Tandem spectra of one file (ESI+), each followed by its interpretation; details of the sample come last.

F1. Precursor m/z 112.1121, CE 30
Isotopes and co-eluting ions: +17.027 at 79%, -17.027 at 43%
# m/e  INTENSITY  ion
55.0552  4  C4H7+ loss of C3H7N
70.0295  6
83.0862  3  C6H11+ loss of CH3N
84.0813  23  C5H10N+ loss of C2H4
94.9923  2
96.0084  4
112.1120  100  C7H14N+ precursor
-> Ion formula C7H14N+; adduct and structure open. May be an in-source fragment. (p = 0.99). Retention 0.9 min.

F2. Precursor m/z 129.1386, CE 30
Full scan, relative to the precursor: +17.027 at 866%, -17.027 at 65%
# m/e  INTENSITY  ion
58.0661  16  C3H8N+ loss of C4H9N
71.0738  1
72.0817  10  C4H10N+ loss of C3H7N
72.9332  2
83.0862  2
84.0448  43
86.0069  5
112.1120  100  C7H14N+ loss of NH3
113.1162  5
129.1387  77  C7H17N2+ precursor
-> Ion formula C7H17N2+; adduct and structure open. May be an in-source fragment. (p = 1.00). Retention 0.9 min.

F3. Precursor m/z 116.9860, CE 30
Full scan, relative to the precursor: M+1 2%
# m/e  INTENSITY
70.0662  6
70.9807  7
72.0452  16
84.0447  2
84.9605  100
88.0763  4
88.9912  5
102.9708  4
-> No annotation. Retention 1.0 min.

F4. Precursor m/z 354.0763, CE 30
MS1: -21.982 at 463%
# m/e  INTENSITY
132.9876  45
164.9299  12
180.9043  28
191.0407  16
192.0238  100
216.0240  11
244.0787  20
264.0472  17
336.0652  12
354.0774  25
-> Not annotated. Retention 1.3 min.

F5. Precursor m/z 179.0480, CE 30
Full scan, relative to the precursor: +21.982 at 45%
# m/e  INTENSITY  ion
58.9959  7  C2H3S+
76.0224  100  C2H6NS+
85.0288  2
86.9902  3
88.0221  1
98.9844  1
116.0164  26  C4H6NOS+ loss of CH5NO2
132.0654  1
144.0113  23  C5H6NO2S+ loss of H2O + NH3
162.0217  42  C5H8NO3S+ loss of NH3
-> [M+H]+ of C5H10N2O3S: Cys-gly, NC(CS)C(=O)NCC(=O)O, or an isomer much like it. (p = 0.92). Retention 1.3 min.
Structure candidates for C5H10N2O3S [M+H]+, most likely first: Cys-gly, NC(CS)C(=O)NCC(=O)O 0.92 | not listed 0.08

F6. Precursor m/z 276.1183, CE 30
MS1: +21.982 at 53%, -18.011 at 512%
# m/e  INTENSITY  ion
80.9484  12
84.0448  35  C4H6NO+
102.0553  19  C4H8NO2+
130.0495  100  C5H8NO3+
147.0772  56  C5H11N2O3+
160.0353  76  C4H6N3O4+
174.0202  14
180.9039  19
241.0831  14  C10H13N2O5+ loss of H2O + NH3
258.1104  30  C10H16N3O5+ loss of H2O
-> Ion formula C10H18N3O6+; adduct and structure open. Class: Carboxylic acids and derivatives. (p = 1.00). Retention 1.3 min.

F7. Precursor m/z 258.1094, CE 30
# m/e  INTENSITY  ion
84.0454  9
86.0970  5  C5H12N+
104.1078  100  C5H14NO+
105.1103  2
124.9997  5  C2H6O4P+
127.0501  1
130.0508  4
148.0598  3
184.0745  6  C5H15NO4P+ loss of C3H6O2
258.1102  17  C8H21NO6P+ precursor
-> Putatively Glycero-3-phosphocholine (C8H20NO6P, [M+H]+): C[N+](C)(C)CCOP(=O)([O-])OCC(O)CO. Compound class: Lipids and lipid-like molecules > Glycerophospholipids. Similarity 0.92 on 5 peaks. Retention 1.4 min.

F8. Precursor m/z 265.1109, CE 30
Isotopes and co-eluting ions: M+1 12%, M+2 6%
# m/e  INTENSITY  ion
72.0818  1
81.0456  1
122.0713  100  C6H8N3+
123.0754  2
144.0475  25  C6H10NOS+
-> Ion formula C12H17N4OS+; adduct and structure open. Class: Diazines. (p = 1.00). Retention 1.4 min.

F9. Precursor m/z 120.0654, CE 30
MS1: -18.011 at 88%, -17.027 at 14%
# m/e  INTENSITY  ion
51.0438  2
56.0503  53  C3H6N+ loss of CH2O2 + H2O
74.0608  100  C3H8NO+ loss of CH2O2
79.0777  2
84.0447  4
84.9605  3
91.0551  14
101.0796  2
102.0553  27  C4H8NO2+ loss of H2O
120.0663  11  C4H10NO3+ precursor
-> Likely formula C4H9NO3 ([M+H]+, ion C4H10NO3+). Class: Carboxylic acids and derivatives. (p = 0.99). Retention 1.4 min.
Structure candidates for C4H9NO3 [M+H]+, most likely first: threonine, CC(O)C(N)C(=O)O 0.16 | not listed 0.84

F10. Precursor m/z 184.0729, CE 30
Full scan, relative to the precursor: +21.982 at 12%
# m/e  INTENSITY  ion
58.0659  1
60.0818  5  C3H10N+ protonated trimethylamine
69.8897  1
84.0813  1  C5H10N+ loss of H5O4P
86.0971  24  C5H12N+ loss of H3PO4
105.0338  1
124.9998  11  C2H6O4P+ loss of C3H9N
184.0747  100  C5H15NO4P+ precursor
-> Best structure, with high confidence: Phosphocholine, C[N+](C)(C)CCOP(=O)([O-])O (C5H15NO4P, [M]+). (p = 0.95). Retention 1.5 min.
Structure candidates for C5H14NO4P [M]+, most likely first: Phosphocholine, C[N+](C)(C)CCOP(=O)([O-])O 0.95 | not listed 0.05

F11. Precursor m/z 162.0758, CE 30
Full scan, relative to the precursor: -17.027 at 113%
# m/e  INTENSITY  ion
56.0502  5  C3H6N+
84.0454  77  C4H6NO+ loss of C2H6O3
85.0289  3  C4H5O2+ loss of C2H7NO2
102.0553  5  C4H8NO2+ from *CCC(N)C(=O)O
114.9569  2
116.0711  100  C5H10NO2+ loss of CH2O2
130.0495  59  C5H8NO3+ loss of CH4O
144.0655  7  C6H10NO3+ loss of H2O
145.0497  17  C6H9O4+ loss of NH3
162.0766  28  C6H12NO4+ precursor
-> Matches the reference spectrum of Glutamic acid gamma methyl ester. Formula C6H11NO4, ion [M+H]+, structure COC(=O)CCC(N)C(=O)O. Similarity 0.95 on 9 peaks. Retention 1.5 min.

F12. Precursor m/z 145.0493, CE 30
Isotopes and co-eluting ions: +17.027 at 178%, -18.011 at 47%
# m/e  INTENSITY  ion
60.0565  23
71.0500  20  C4H7O+ loss of C2H2O3
85.0286  19  C4H5O2+ loss of C2H4O2
86.0605  50
87.0450  85  C4H7O2+ loss of C2H2O2
99.0443  100  C5H7O2+ loss of CH2O2
104.0715  23
127.0389  32  C6H7O3+ loss of H2O
128.0818  23
145.0498  29  C6H9O4+ precursor
-> Ion formula C6H9O4+; adduct and structure open. (p = 1.00). Retention 1.5 min.

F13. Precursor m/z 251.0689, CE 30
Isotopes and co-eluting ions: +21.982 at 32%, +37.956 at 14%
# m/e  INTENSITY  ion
70.0658  10  C4H8N+
90.0557  12  C3H8NO2+
97.0289  12  C5H5O2+
98.9845  11
102.0552  32  C4H8NO2+
134.0278  67  C4H8NO2S+
136.0625  7
148.0427  100  C5H10NO2S+
205.0641  28  C7H13N2O3S+ loss of CH2O2
233.0589  8
-> Likely formula C8H14N2O5S ([M+H]+, ion C8H15N2O5S+). Class: Carboxylic acids and derivatives. (p = 0.97). Retention 1.5 min.

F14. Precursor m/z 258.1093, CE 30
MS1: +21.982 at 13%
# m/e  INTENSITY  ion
86.0968  4  C5H12N+
104.1078  100  C5H14NO+
105.1105  2
124.9996  6  C2H6O4P+
129.1387  2
140.0682  9
164.9300  2
184.0723  7
212.9760  2
258.1115  16  C8H21NO6P+ precursor
-> Ion formula C8H21NO6P+; adduct and structure open. Class: Glycerophospholipids. (p = 1.00). Retention 1.6 min.

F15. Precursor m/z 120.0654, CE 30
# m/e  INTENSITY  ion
56.0503  38  C3H6N+ loss of CH2O2 + H2O
72.0818  3
73.0846  6
74.0608  100  C3H8NO+ loss of CH2O2
75.0641  5
84.0455  6  C4H6NO+ loss of 2 H2O
84.9606  13
91.0551  21
102.0552  26  C4H8NO2+ loss of H2O
120.0663  8  C4H10NO3+ precursor
-> Likely formula C4H9NO3 ([M+H]+, ion C4H10NO3+). Class: Carboxylic acids and derivatives. (p = 0.97). Retention 1.7 min.
Structure candidates for C4H9NO3 [M+H]+, most likely first: threonine, CC(O)C(N)C(=O)O 0.16 | not listed 0.84

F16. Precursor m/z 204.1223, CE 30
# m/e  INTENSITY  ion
76.0223  30
85.0288  100  C4H5O2+
88.0222  21
112.1130  18  C7H14N+ loss of C2H4O4
126.0547  18  C6H8NO2+ loss of C3H10O2
129.1385  47
138.0544  39
144.0658  19  C6H10NO3+ loss of C3H8O
145.0496  30  C6H9O4+ loss of C3H9N
204.1233  88  C9H18NO4+ precursor
-> Ion formula C9H18NO4+; adduct and structure open. (p = 0.99). Retention 1.8 min.

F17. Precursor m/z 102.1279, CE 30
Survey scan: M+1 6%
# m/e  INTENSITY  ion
56.0502  2
57.0345  1
58.0660  7  C3H8N+ loss of C3H8
60.0452  2
72.0819  2  C4H10N+ loss of C2H6
74.0971  14  C4H12N+ loss of C2H4
84.0447  1
85.0289  8
87.0690  1
102.1286  100  C6H16N+ precursor
-> Likely formula C6H15N ([M+H]+, ion C6H16N+). Class: Organonitrogen compounds. (p = 0.99). Retention 1.9 min.
Structure candidates for C6H15N [M+H]+, most likely first: Triethylamine, CCN(CC)CC 0.52 | hexylamine, CCCCCCN 0.05 | not listed 0.43

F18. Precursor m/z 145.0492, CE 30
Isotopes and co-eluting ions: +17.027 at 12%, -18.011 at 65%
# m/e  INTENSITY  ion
71.0499  19  C4H7O+ loss of C2H2O3
72.0818  14
81.0340  19  C5H5O+ loss of CH2O2 + H2O
83.0496  11  C5H7O+ loss of CH2O3
99.0444  100  C5H7O2+ loss of CH2O2
100.0760  15
111.0444  16
127.0392  37  C6H7O3+ loss of H2O
128.0708  26
145.0497  37  C6H9O4+ precursor
-> Ion formula C6H9O4+; adduct and structure open. May be an in-source fragment. (p = 1.00). Retention 1.9 min.

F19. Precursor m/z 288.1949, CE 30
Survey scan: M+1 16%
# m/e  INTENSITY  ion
70.0662  5
95.0494  5  C6H7O+
100.0760  19
107.0499  24  C7H7O+
119.0853  100  C9H11+
120.0887  5
135.0802  41  C9H11O+
171.1495  26
175.1205  10
225.0837  7
-> Likely formula C18H22O2 ([M+NH4]+, ion C18H26NO2+). Class: Benzene and substituted derivatives. (p = 0.98). Retention 1.9 min.

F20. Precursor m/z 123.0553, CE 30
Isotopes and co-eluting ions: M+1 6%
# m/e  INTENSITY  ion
79.0550  1
80.0503  8  C5H6N+ loss of HNCO
95.0494  1
96.0450  3  C5H6NO+ loss of HCN
106.0291  1  C6H4NO+ loss of NH3
123.0558  100  C6H7N2O+ precursor
-> Best structure, with high confidence: Nicotinamide, NC(=O)c1cccnc1 (C6H6N2O, [M+H]+). Class: Pyridines and derivatives. (p = 0.91). Retention 2.0 min.
Structure candidates for C6H6N2O [M+H]+, most likely first: Nicotinamide, NC(=O)c1cccnc1 0.91 | not listed 0.09

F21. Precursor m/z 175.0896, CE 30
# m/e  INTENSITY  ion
86.0970  2
88.0222  64  C3H6NS+ loss of C4H9NO
98.9843  2
103.1236  11  C5H15N2+ loss of C2OS
114.9574  3
117.9798  3
129.1024  100  C6H13N2O+ loss of CH2S
130.0326  55  C5H8NOS+ loss of C2H7N
139.0025  3
175.0898  8  C7H15N2OS+ precursor
-> Ion formula C7H15N2OS+; adduct and structure open. (p = 0.92). Retention 2.0 min.
Structure candidates for C7H14N2OS [M+H]+, most likely first: N,N-dimethylmorpholine-4-carbothioamide, CN(C)C(=S)N1CCOCC1 0.06 | S-(2-aminoethyl) pyrrolidine-2-carbothioate, NCCSC(=O)C1CCCN1 0.04 | not listed 0.90

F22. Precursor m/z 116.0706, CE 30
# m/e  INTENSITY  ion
56.0502  3
70.0658  100  C4H8N+ loss of CH2O2
71.0499  3
72.0452  13  C3H6NO+ loss of C2H4O
74.0608  1
84.0448  7  C4H6NO+ loss of CH4O
84.9605  4
88.0763  13  C4H10NO+ loss of CO
116.0711  41  C5H10NO2+ precursor
-> Ion formula C5H10NO2+; adduct and structure open. May be an in-source fragment. (p = 1.00). Retention 2.0 min.

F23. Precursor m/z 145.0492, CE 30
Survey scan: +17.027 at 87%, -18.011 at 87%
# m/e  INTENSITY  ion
70.9285  82
71.0499  40  C4H7O+ loss of C2H2O3
74.0608  26
81.0340  38  C5H5O+ loss of CH2O2 + H2O
98.0608  35
99.0444  100  C5H7O2+ loss of CH2O2
111.0444  33
127.0392  72  C6H7O3+ loss of H2O
-> Ion formula C6H9O4+; adduct and structure open. (p = 1.00). Retention 2.2 min.

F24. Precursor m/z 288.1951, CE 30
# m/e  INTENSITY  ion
70.0657  7
91.0552  6  C7H7+
95.0503  8  C6H7O+
100.1131  9
107.0492  13  C7H7O+
119.0853  100  C9H11+
135.0803  28  C9H11O+
171.1494  9
194.0461  6
196.0509  6
-> Likely formula C18H22O2 ([M+NH4]+, ion C18H26NO2+). Class: Benzene and substituted derivatives. (p = 0.95). Retention 2.2 min.

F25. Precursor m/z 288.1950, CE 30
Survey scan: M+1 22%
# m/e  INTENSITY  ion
70.0662  17
95.0503  8  C6H7O+
100.0760  6
107.0501  20  C7H7O+
116.0711  41
119.0864  100  C9H11+
135.0805  36  C9H11O+
136.0760  6
145.0613  6
224.1036  5
-> Ion formula C18H26NO2+; adduct and structure open. Class: Benzene and substituted derivatives. (p = 1.00). Retention 2.3 min.

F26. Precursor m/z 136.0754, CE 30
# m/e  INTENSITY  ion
52.0461  9
74.9538  11
84.9605  12
91.0554  100  C7H7+ loss of CH3NO
95.0494  11  C6H7O+ loss of C2H3N
107.0492  30  C7H7O+ loss of CH3N
119.0496  50  C8H7O+ loss of NH3
-> Ion formula C8H10NO+; adduct and structure open. Class: Phenols. (p = 1.00). Retention 2.4 min.

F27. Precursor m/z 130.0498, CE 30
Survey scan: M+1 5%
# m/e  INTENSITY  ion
55.0548  1
84.0454  100  C4H6NO+ loss of CH2O2
84.9603  6
86.0070  6
127.8895  1
130.0495  24  C5H8NO3+ precursor
-> Ion formula C5H8NO3+; adduct and structure open. Class: Carboxylic acids and derivatives. May be an in-source fragment. (p = 0.99). Retention 2.5 min.

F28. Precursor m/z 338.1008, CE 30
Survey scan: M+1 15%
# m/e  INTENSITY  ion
99.0556  16  C4H7N2O+
106.0322  6  C3H8NOS+
127.0504  13  C5H7N2O2+
130.0495  13  C5H8NO3+
145.0613  100  C5H9N2O3+
146.0641  5
181.0613  4  C8H9N2O3+
199.0734  13
209.0601  4
256.0928  7  C10H14N3O5+ loss of CH6O2S
-> Likely formula C11H19N3O7S ([M+H]+, ion C11H20N3O7S+). Class: Carboxylic acids and derivatives. (p = 1.00). Retention 2.5 min.

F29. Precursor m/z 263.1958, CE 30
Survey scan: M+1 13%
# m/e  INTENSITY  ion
69.0707  2
86.0970  100  C5H12N+
87.1006  2
101.9644  1
132.1019  93  C6H14NO2+
133.1058  2
158.0268  5
160.9397  2
173.9485  8
176.0363  3
-> Ion formula C12H27N2O4+; adduct and structure open. Class: Carboxylic acids and derivatives. (p = 1.00). Retention 2.5 min.

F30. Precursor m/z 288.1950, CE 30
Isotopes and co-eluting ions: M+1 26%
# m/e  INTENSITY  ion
64.9585  5
71.8981  8
86.0970  12
95.0494  7  C6H7O+
107.0492  19  C7H7O+
119.0853  100  C9H11+
120.0900  5
135.0803  34  C9H11O+
171.1494  5
-> Likely formula C18H22O2 ([M+NH4]+, ion C18H26NO2+). Class: Benzene and substituted derivatives. (p = 0.97). Retention 2.5 min.
Structure candidates for C18H22O2 [M+NH4]+, most likely first: Dicumyl peroxide, CC(C)(OOC(C)(C)c1ccccc1)c1ccccc1 0.10 | not listed 0.90

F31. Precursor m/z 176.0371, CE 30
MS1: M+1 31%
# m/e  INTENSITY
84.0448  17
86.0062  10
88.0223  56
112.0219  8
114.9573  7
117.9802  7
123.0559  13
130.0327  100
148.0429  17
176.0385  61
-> Unassigned. Retention 2.5 min.

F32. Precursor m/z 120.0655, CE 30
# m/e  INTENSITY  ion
55.9354  14
56.0503  56  C3H6N+ loss of CH2O2 + H2O
74.0609  100  C3H8NO+ loss of CH2O2
84.9605  40
91.0552  61
92.0581  8
102.0553  16  C4H8NO2+ loss of H2O
111.0233  8
-> Likely formula C4H9NO3 ([M+H]+, ion C4H10NO3+). (p = 1.00). Retention 2.6 min.
Structure candidates for C4H9NO3 [M+H]+, most likely first: threonine, CC(O)C(N)C(=O)O 0.40 | Homoserine, NC(CCO)C(=O)O 0.04 | not listed 0.56

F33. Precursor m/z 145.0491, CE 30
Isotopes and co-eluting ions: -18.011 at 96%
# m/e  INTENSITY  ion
72.0818  19
81.0340  22  C5H5O+ loss of CH2O2 + H2O
99.0443  100  C5H7O2+ loss of CH2O2
127.0392  31  C6H7O3+ loss of H2O
-> Ion formula C6H9O4+; adduct and structure open. May be an in-source fragment. (p = 1.00). Retention 2.6 min.

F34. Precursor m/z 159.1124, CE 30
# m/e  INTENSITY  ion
70.0296  4
72.0452  100  C3H6NO+ loss of C4H9NO
72.9379  8
90.9481  3
114.0553  47  C5H8NO2+ loss of C2H7N
123.0558  8
130.9821  5
141.9588  3
144.9969  5
159.1119  27  C7H15N2O2+ precursor
-> Ion formula C7H15N2O2+; adduct and structure open. May be an in-source fragment. (p = 0.99). Retention 2.7 min.

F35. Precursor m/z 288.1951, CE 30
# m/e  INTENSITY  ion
67.0396  4
91.0544  7  C7H7+
95.0503  8  C6H7O+
107.0492  26  C7H7O+
118.0859  5
119.0853  100  C9H11+
135.0803  34  C9H11O+
175.1095  6
182.0287  5
242.0625  8
-> Likely formula C18H22O2 ([M+NH4]+, ion C18H26NO2+). Class: Benzene and substituted derivatives. (p = 0.97). Retention 3.0 min.
Structure candidates for C18H22O2 [M+NH4]+, most likely first: Dicumyl peroxide, CC(C)(OOC(C)(C)c1ccccc1)c1ccccc1 0.10 | not listed 0.90

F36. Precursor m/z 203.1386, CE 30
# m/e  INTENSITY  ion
69.0707  3
86.0971  100  C5H12N+
112.1119  5  C7H14N+ loss of C2H5NO3
126.0550  4
129.1387  5  C7H17N2+ loss of C2H2O3
138.0545  6
144.0656  5  C6H10NO3+ loss of C3H9N
157.1336  7  C8H17N2O+ loss of CH2O2
158.1177  14  C8H16NO2+ loss of CH3NO
161.0968  9
-> Likely formula C9H18N2O3 ([M+H]+, ion C9H19N2O3+). Class: Carboxylic acids and derivatives. (p = 0.95). Retention 3.0 min.
Structure candidates for C9H18N2O3 [M+H]+, most likely first: Leu-ala, CC(C)CC(N)C(=O)NC(C)C(=O)O 0.21 | H-ile-ala-oh, CCC(C)C(N)C(=O)NC(C)C(=O)O 0.06 | not listed 0.73

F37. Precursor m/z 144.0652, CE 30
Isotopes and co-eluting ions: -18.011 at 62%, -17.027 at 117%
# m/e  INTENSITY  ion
83.0496  100  C5H7O+ loss of CH3NO2
84.0447  42  C4H6NO+ loss of C2H4O2
84.9152  39
98.0608  55  C5H8NO+ loss of CH2O2
99.0443  100  C5H7O2+ loss of CH3NO
116.9729  88
124.8515  39
126.0550  64  C6H8NO2+ loss of H2O
140.8327  38
144.0656  84  C6H10NO3+ precursor
-> Ion formula C6H10NO3+; adduct and structure open. (p = 0.97). Retention 3.1 min.
Structure candidates for C6H9NO3 [M+H]+, most likely first: 3-carbamoylpent-3-enoic acid, CC=C(CC(=O)O)C(N)=O 0.13 | 5-amino-3-methyl-5-oxopent-2-enoic acid, CC(=CC(=O)O)CC(N)=O 0.08 | 2-oxopiperidine-4-carboxylic acid, O=C1CC(C(=O)O)CCN1 0.05 | not listed 0.74

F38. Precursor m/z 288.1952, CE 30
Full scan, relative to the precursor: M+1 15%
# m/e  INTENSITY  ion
69.0707  4  C5H9+
72.0127  8
91.0552  6  C7H7+
95.0503  11  C6H7O+
107.0501  19  C7H7O+
119.0853  100  C9H11+
120.0900  5
135.0803  40  C9H11O+
156.0668  7
157.0684  5
-> Likely formula C18H22O2 ([M+NH4]+, ion C18H26NO2+). Class: Benzene and substituted derivatives. (p = 0.97). Retention 3.1 min.
Structure candidates for C18H22O2 [M+NH4]+, most likely first: Dicumyl peroxide, CC(C)(OOC(C)(C)c1ccccc1)c1ccccc1 0.10 | not listed 0.90

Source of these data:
Organism or sample type: Homo sapiens
Mass spectrometer: Agilent 6545 QTOF
Preparation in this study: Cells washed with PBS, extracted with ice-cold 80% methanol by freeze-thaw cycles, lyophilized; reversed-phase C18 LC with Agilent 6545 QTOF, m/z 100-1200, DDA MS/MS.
Genotype: control (empty vector)
Material: breast cancer cells
Strain: MDA-MB-231
Extract: 80% methanol
Sample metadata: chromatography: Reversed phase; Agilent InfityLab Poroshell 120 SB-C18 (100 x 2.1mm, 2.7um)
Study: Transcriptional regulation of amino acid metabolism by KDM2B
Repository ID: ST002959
